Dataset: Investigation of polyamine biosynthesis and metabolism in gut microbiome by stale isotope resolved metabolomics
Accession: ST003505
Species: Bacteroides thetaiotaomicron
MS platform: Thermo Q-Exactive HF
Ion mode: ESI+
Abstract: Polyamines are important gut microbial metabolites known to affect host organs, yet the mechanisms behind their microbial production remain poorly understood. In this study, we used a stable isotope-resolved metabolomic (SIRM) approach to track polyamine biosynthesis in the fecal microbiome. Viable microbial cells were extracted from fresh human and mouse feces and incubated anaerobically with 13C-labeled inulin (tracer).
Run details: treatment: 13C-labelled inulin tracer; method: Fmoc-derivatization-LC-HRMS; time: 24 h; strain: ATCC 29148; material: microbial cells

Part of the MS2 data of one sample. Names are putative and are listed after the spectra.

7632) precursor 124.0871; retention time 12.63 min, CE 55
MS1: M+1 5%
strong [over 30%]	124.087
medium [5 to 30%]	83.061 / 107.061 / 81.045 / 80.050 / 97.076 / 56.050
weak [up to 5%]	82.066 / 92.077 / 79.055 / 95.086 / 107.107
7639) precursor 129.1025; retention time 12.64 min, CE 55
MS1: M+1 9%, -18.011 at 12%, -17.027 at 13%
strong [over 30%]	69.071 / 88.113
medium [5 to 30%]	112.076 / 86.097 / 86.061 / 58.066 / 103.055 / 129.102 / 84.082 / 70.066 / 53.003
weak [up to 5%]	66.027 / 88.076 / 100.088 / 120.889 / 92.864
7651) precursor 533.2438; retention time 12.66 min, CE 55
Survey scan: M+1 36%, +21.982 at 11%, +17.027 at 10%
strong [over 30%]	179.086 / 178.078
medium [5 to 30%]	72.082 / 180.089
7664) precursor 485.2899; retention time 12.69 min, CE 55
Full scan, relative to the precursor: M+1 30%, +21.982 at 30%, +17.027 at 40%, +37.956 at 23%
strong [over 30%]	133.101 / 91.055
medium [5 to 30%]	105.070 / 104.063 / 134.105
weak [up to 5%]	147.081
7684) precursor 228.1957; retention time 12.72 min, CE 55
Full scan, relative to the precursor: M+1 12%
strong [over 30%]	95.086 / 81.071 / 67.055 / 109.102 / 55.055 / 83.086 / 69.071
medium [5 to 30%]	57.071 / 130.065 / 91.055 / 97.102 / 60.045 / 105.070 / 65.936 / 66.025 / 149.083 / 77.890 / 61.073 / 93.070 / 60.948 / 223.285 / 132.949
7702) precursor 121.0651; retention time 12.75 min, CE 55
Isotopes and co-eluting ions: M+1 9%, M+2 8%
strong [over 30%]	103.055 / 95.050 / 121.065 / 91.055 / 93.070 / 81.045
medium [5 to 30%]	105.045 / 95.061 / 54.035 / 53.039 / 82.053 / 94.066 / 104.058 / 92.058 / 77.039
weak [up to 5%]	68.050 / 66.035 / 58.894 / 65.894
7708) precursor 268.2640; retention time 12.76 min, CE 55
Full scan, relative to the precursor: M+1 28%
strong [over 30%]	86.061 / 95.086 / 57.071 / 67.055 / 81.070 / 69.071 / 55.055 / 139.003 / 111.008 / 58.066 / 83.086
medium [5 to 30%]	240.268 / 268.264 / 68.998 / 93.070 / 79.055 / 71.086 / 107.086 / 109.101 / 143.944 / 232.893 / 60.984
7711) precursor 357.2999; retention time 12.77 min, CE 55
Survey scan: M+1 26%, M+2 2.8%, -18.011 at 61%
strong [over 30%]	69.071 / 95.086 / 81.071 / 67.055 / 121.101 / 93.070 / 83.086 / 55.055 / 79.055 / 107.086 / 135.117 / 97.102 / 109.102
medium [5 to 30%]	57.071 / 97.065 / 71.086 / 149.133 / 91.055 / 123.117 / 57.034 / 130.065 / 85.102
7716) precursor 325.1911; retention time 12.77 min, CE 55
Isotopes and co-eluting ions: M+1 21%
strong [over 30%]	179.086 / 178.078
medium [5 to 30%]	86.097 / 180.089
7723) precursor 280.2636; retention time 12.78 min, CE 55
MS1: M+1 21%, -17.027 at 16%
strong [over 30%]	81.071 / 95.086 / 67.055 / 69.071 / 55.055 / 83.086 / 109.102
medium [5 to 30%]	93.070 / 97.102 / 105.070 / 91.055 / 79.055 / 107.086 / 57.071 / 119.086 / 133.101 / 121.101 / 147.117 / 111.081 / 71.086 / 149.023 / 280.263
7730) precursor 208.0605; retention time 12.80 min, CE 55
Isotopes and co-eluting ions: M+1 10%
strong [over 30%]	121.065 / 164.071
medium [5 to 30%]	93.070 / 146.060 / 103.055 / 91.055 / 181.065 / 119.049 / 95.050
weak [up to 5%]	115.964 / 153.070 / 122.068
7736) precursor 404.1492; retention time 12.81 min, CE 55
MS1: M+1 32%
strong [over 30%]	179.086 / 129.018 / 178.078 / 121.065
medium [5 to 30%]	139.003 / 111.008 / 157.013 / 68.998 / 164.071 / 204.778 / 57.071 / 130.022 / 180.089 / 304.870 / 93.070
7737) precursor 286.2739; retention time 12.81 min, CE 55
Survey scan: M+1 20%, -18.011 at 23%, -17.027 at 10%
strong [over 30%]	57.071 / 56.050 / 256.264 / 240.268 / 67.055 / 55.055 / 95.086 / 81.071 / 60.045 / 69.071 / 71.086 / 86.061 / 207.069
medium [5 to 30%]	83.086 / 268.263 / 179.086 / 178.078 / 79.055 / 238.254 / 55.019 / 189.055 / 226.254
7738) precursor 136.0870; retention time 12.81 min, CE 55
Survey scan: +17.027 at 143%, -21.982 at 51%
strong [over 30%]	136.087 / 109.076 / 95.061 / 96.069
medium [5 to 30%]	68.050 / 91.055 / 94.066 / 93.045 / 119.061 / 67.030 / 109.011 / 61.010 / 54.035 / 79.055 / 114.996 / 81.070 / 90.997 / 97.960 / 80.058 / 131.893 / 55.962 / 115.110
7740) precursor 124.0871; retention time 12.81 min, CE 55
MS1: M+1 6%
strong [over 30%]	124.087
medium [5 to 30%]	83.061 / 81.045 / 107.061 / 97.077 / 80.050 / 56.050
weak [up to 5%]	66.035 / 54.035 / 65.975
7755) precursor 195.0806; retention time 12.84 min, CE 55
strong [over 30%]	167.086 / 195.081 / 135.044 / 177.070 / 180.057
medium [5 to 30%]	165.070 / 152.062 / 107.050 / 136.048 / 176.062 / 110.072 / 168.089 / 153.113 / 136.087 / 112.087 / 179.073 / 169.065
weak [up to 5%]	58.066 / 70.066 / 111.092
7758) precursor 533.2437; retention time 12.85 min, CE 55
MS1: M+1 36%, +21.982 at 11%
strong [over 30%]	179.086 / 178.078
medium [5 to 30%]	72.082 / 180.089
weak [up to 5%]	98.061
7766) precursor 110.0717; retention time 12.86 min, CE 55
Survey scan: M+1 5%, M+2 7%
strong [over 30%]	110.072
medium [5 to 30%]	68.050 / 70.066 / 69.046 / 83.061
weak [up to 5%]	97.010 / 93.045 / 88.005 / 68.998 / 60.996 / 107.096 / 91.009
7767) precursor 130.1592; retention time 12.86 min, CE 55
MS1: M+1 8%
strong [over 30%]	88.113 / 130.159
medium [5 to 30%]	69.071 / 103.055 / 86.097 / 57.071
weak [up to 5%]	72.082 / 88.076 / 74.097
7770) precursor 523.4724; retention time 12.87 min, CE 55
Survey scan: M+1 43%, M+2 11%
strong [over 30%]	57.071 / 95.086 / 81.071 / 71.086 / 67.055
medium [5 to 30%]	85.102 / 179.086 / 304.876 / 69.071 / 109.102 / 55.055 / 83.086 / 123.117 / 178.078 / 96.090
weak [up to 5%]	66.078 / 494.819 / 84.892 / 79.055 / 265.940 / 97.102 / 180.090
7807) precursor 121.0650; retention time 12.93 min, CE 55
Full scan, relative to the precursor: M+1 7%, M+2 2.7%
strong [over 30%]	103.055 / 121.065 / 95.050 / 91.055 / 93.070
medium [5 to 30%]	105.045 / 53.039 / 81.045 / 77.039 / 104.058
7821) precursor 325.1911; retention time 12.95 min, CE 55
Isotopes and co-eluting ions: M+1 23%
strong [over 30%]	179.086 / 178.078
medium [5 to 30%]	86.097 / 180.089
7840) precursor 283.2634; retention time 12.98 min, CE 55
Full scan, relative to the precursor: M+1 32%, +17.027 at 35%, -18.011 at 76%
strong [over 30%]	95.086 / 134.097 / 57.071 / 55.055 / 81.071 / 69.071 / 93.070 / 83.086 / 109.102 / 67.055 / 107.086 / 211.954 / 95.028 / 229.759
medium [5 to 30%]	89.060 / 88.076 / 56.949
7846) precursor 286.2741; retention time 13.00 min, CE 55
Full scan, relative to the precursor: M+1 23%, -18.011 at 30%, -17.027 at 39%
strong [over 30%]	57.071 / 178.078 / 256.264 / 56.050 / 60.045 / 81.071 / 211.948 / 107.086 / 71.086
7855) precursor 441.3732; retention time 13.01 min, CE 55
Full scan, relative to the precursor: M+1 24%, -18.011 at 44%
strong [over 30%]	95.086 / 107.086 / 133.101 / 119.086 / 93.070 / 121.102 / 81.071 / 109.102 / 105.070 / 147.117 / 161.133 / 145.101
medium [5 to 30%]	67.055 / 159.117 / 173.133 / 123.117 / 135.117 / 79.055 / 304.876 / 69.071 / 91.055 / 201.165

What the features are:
7632 (124.0871): Composition C6H10N3+; not identified further. Estimated probability 1.00.
Peak assignments: 56.050: C3H6N+ (C3H4N2 lost); 80.050: C5H6N+ (CH4N2 lost); 81.045: C4H5N2+ (C2H5N lost); 82.066: C5H8N+ (CH2N2 lost); 83.061: C4H7N2+ (C2H3N lost); 97.076: C5H9N2+ (HCN lost); 107.061: C6H7N2+ (NH3 lost); 124.087: precursor
7639 (129.1025): Composition C6H13N2O+; not identified further.
Peak assignments: 53.003: C3HO+ (C3H12N2 lost); 58.066: C3H8N+ (C3H5NO lost); 69.071: C5H9+ (CH4N2O lost); 70.066: C4H8N+ (C2H5NO lost); 84.082: C5H10N+ (CH3NO lost); 86.061: C4H8NO+ (C2H5N lost); 86.097: C5H12N+ (HNCO lost); 88.076: C4H10NO+ (C2H3N lost); 112.076: C6H10NO+ (NH3 lost); 129.102: precursor
Possible structures for C6H12N2O [M+H]+ (probability): 5-isocyanatopentan-1-amine, NCCCCCN=C=O (0.34); piperidine-1-carboxamide, NC(=O)N1CCCCC1 (0.05); 1,3-diazocan-2-one, O=C1NCCCCCN1 (0.04); not listed (0.57)
7651 (533.2438): C34H33N2O4+; most likely C34H32N2O4 as [M+H]+. No structure assigned.
Peak assignments: 72.082: C4H10N+; 178.078: C14H10+•; 179.086: C14H11+
Possible structures for C34H32N2O4 [M+H]+ (probability): O=C(NCCCCNC(=O)OCC1c2ccccc2-c2ccccc21)OCC1c2ccccc2-c2ccccc21 (in silico) (0.23); not listed (0.77)
7664 (485.2899): Level 3: C29H40O6 | [M+H]+ | CCCc1ccc(C2OC(C(O)CO)C3OC(c4ccc(CCC)cc4)OC(CCC)C3O2)cc1 or isomer.
Peak assignments: 91.055: C7H7+; 105.070: C8H9+; 133.101: C10H13+; 147.081: C10H11O+
7684 (228.1957): Composition C13H26NO2+; not identified further.
Peak assignments: 55.055: C4H7+ (C9H19NO2 lost); 57.071: C4H9+ (C9H17NO2 lost); 60.045: C2H6NO+ (C11H20O lost); 67.055: C5H7+ (C8H19NO2 lost); 69.071: C5H9+ (C8H17NO2 lost); 81.071: C6H9+ (C7H17NO2 lost); 83.086: C6H11+ (C7H15NO2 lost); 91.055: C7H7+ (C6H19NO2 lost); 93.070: C7H9+ (C6H17NO2 lost); 95.086: C7H11+ (C6H15NO2 lost); 97.102: C7H13+ (C6H13NO2 lost); 105.070: C8H9+ (C5H17NO2 lost); 109.102: C8H13+ (C5H13NO2 lost)
7702 (121.0651): Composition C8H9O+; not identified further. May be an in-source fragment.
Peak assignments: 53.039: C4H5+ (C4H4O lost); 77.039: C6H5+ (C2H4O lost); 91.055: C7H7+ (CH2O lost); 93.070: C7H9+ (CO lost); 95.050: C6H7O+ (C2H2 lost); 103.055: C8H7+ (H2O lost); 121.065: precursor
7708 (268.2640): Composition C17H34NO+; not identified further.
Peak assignments: 55.055: C4H7+; 57.071: C4H9+; 58.066: C3H8N+; 67.055: C5H7+; 69.071: C5H9+ (C12H25NO lost); 71.086: C5H11+ (C12H23NO lost); 79.055: C6H7+ (C11H27NO lost); 81.070: C6H9+ (C11H25NO lost); 83.086: C6H11+ (C11H23NO lost); 86.061: C4H8NO+ (C13H26 lost); 93.070: C7H9+ (C10H25NO lost); 95.086: C7H11+ (C10H23NO lost); 107.086: C8H11+ (C9H23NO lost); 109.101: C8H13+ (C9H21NO lost); 268.264: precursor
7711 (357.2999): Lipid MG 18:1 (C21H40O4, [M+H]+); chains and positions are not fixed.
Peak assignments: 55.055: C4H7+; 57.034: C3H5O+; 57.071: C4H9+; 67.055: C5H7+; 69.071: C5H9+; 71.086: C5H11+; 79.055: C6H7+; 81.071: C6H9+; 83.086: C6H11+; 85.102: C6H13+; 91.055: C7H7+; 93.070: C7H9+; 95.086: C7H11+; 97.065: C6H9O+; 97.102: C7H13+; 107.086: C8H11+; 109.102: C8H13+; 121.101: C9H13+; 123.117: C9H15+; 135.117: C10H15+; 149.133: C11H17+
7716 (325.1911): Composition C20H25N2O2+; not identified further. Estimated probability 1.00.
Peak assignments: 86.097: C5H12N+; 178.078: C14H10+•; 179.086: C14H11+ (C6H14N2O2 lost)
7723 (280.2636): Composition C18H34NO+; not identified further. Likely class: Fatty Acyls. Estimated probability 1.00.
Peak assignments: 55.055: C4H7+; 57.071: C4H9+; 67.055: C5H7+; 69.071: C5H9+; 71.086: C5H11+; 79.055: C6H7+; 81.071: C6H9+ (C12H25NO lost); 83.086: C6H11+ (C12H23NO lost); 91.055: C7H7+ (C11H27NO lost); 93.070: C7H9+ (C11H25NO lost); 95.086: C7H11+ (C11H23NO lost); 97.102: C7H13+ (C11H21NO lost); 105.070: C8H9+ (C10H25NO lost); 107.086: C8H11+ (C10H23NO lost); 109.102: C8H13+ (C10H21NO lost); 111.081: C7H11O+ (C11H23N lost); 119.086: C9H11+ (C9H23NO lost); 121.101: C9H13+ (C9H21NO lost); 133.101: C10H13+ (C8H21NO lost); 147.117: C11H15+ (C7H19NO lost); 280.263: precursor
7730 (208.0605): Composition C10H10NO4+; not identified further. Estimated probability 0.95.
Peak assignments: 91.055: C7H7+ (C3H3NO4 lost); 93.070: C7H9+ (C3HNO4 lost); 95.050: C6H7O+ (C4H3NO3 lost); 103.055: C8H7+ (C2H3NO4 lost); 119.049: C8H7O+ (C2H3NO3 lost); 121.065: C8H9O+ (C2HNO3 lost); 146.060: C9H8NO+ (CH2O3 lost); 164.071: C9H10NO2+ (CO2 lost)
7736 (404.1492): Best ion formula, uncertain: C24H22NO5+. Estimated probability 0.75.
Peak assignments: 57.071: C4H9+; 68.998: C3HO2+; 93.070: C7H9+; 111.008: C5H3O3+; 121.065: C8H9O+; 129.018: C5H5O4+; 157.013: C6H5O5+; 164.071: C9H10NO2+; 178.078: C14H10+•; 179.086: C14H11+
7737 (286.2739): Composition C17H36NO2+; not identified further. Likely class: Organooxygen compounds.
Peak assignments: 55.019: C3H3O+; 55.055: C4H7+; 56.050: C3H6N+; 57.071: C4H9+; 60.045: C2H6NO+; 67.055: C5H7+; 69.071: C5H9+; 71.086: C5H11+; 79.055: C6H7+; 81.071: C6H9+; 83.086: C6H11+; 86.061: C4H8NO+; 95.086: C7H11+ (C10H25NO2 lost); 226.254: C15H32N+ (C2H4O2 lost); 238.254: C16H32N+ (CH4O2 lost); 256.264: C16H34NO+ (CH2O lost)
7738 (136.0870): Composition C7H10N3+; not identified further.
Peak assignments: 54.035: C3H4N+ (C4H6N2 lost); 67.030: C3H3N2+ (C4H7N lost); 68.050: C4H6N+ (C3H4N2 lost); 79.055: C6H7+ (CH3N3 lost); 81.070: C6H9+ (CHN3 lost); 93.045: C5H5N2+ (C2H5N lost); 94.066: C6H8N+ (CH2N2 lost); 95.061: C5H7N2+ (C2H3N lost); 109.076: C6H9N2+ (HCN lost); 119.061: C7H7N2+ (NH3 lost); 136.087: precursor
7740 (124.0871): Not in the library, but it fragments like 5-methylcytosine (Cc1cnc(=O)[nH]c1N) offset by -1.9793 = +CH2 -O. (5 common, 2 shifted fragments) That gives C6H9N3 ([M+H]+). The scaffold is a hypothesis.
Peak assignments: 54.035: C3H4N+ (C3H6N2 lost); 56.050: C3H6N+ (C3H4N2 lost); 66.035: C4H4N+ (C2H6N2 lost); 80.050: C5H6N+ (CH4N2 lost); 81.045: C4H5N2+ (C2H5N lost); 83.061: C4H7N2+ (C2H3N lost); 107.061: C6H7N2+ (NH3 lost); 124.087: precursor
7755 (195.0806): Composition C14H11O+; not identified further.
Peak assignments: 107.050: C7H7O+ (C7H4 lost); 152.062: C12H8+•; 165.070: C13H9+ (CH2O lost); 167.086: C13H11+ (CO lost); 169.065: C12H9O+ (C2H2 lost); 177.070: C14H9+ (H2O lost); 180.057: C13H8O+•; 195.081: precursor
7758 (533.2437): Composition C34H33N2O4+; not identified further.
Peak assignments: 72.082: C4H10N+; 98.061: C5H8NO+; 178.078: C14H10+•; 179.086: C14H11+
7766 (110.0717): Composition C5H8N3+; not identified further.
Peak assignments: 68.050: C4H6N+ (CH2N2 lost); 69.046: C3H5N2+ (C2H3N lost); 70.066: C4H8N+ (CN2 lost); 83.061: C4H7N2+ (HCN lost); 93.045: C5H5N2+ (NH3 lost); 110.072: precursor
7767 (130.1592): Composition C8H20N+; not identified further.
Peak assignments: 57.071: C4H9+ (C4H11N lost); 69.071: C5H9+ (C3H11N lost); 72.082: C4H10N+ (C4H10 lost); 74.097: C4H12N+ (C4H8 lost); 86.097: C5H12N+ (C3H8 lost); 88.113: C5H14N+ (C3H6 lost); 130.159: precursor
7770 (523.4724): C33H63O4+; most likely C33H64O5 as [M+H-H2O]+. No structure assigned.
Peak assignments: 55.055: C4H7+; 57.071: C4H9+; 67.055: C5H7+; 69.071: C5H9+; 71.086: C5H11+; 79.055: C6H7+; 81.071: C6H9+; 83.086: C6H11+; 85.102: C6H13+; 95.086: C7H11+; 97.102: C7H13+; 109.102: C8H13+; 123.117: C9H15+
7807 (121.0650): Composition C8H9O+; not identified further. Estimated probability 1.00.
Peak assignments: 53.039: C4H5+ (C4H4O lost); 77.039: C6H5+ (C2H4O lost); 91.055: C7H7+ (CH2O lost); 93.070: C7H9+ (CO lost); 95.050: C6H7O+ (C2H2 lost); 103.055: C8H7+ (H2O lost); 121.065: precursor
7821 (325.1911): Composition C20H25N2O2+; not identified further. Likely class: Fluorenes.
Peak assignments: 86.097: C5H12N+; 178.078: C14H10+•; 179.086: C14H11+ (C6H14N2O2 lost)
7840 (283.2634): Composition C18H35O2+; not identified further. Estimated probability 0.99.
Peak assignments: 55.055: C4H7+; 57.071: C4H9+; 67.055: C5H7+; 69.071: C5H9+; 81.071: C6H9+; 83.086: C6H11+; 93.070: C7H9+ (C11H26O2 lost); 95.086: C7H11+ (C11H24O2 lost); 107.086: C8H11+ (C10H24O2 lost); 109.102: C8H13+ (C10H22O2 lost)
7846 (286.2741): Composition C17H36NO2+; not identified further. Estimated probability 0.96.
Peak assignments: 56.050: C3H6N+; 57.071: C4H9+; 60.045: C2H6NO+; 71.086: C5H11+; 81.071: C6H9+; 107.086: C8H11+ (C9H25NO2 lost); 256.264: C16H34NO+ (CH2O lost)
Possible structures for C17H35NO2 [M+H]+ (probability): N-(hydroxymethyl)hexadecanamide, CCCCCCCCCCCCCCCC(=O)NCO (0.30); not listed (0.70)
7855 (441.3732): C30H49O2+; most likely C30H48O2 as [M+H]+. No structure assigned. Estimated probability 0.81.
Peak assignments: 67.055: C5H7+; 69.071: C5H9+; 79.055: C6H7+; 81.071: C6H9+; 91.055: C7H7+; 93.070: C7H9+; 95.086: C7H11+; 105.070: C8H9+; 107.086: C8H11+; 109.102: C8H13+; 119.086: C9H11+; 121.102: C9H13+; 123.117: C9H15+; 133.101: C10H13+; 135.117: C10H15+; 145.101: C11H13+; 147.117: C11H15+; 159.117: C12H15+; 161.133: C12H17+; 173.133: C13H17+; 201.165: C15H21+
Possible structures for C30H48O2 [M+H]+ (probability): allobetulone, CC1(C)CCC23CCC4(C)C(CCC5C6(C)CCC(=O)C(C)(C)C6CCC54C)C2C1OC3 (0.08); Canophyllal, CC1C(=O)CCC2C1(C)CCC1C2(C)CCC2(C)C3CC(C)(C)CCC3(C=O)CCC12C (0.06); not listed (0.86)
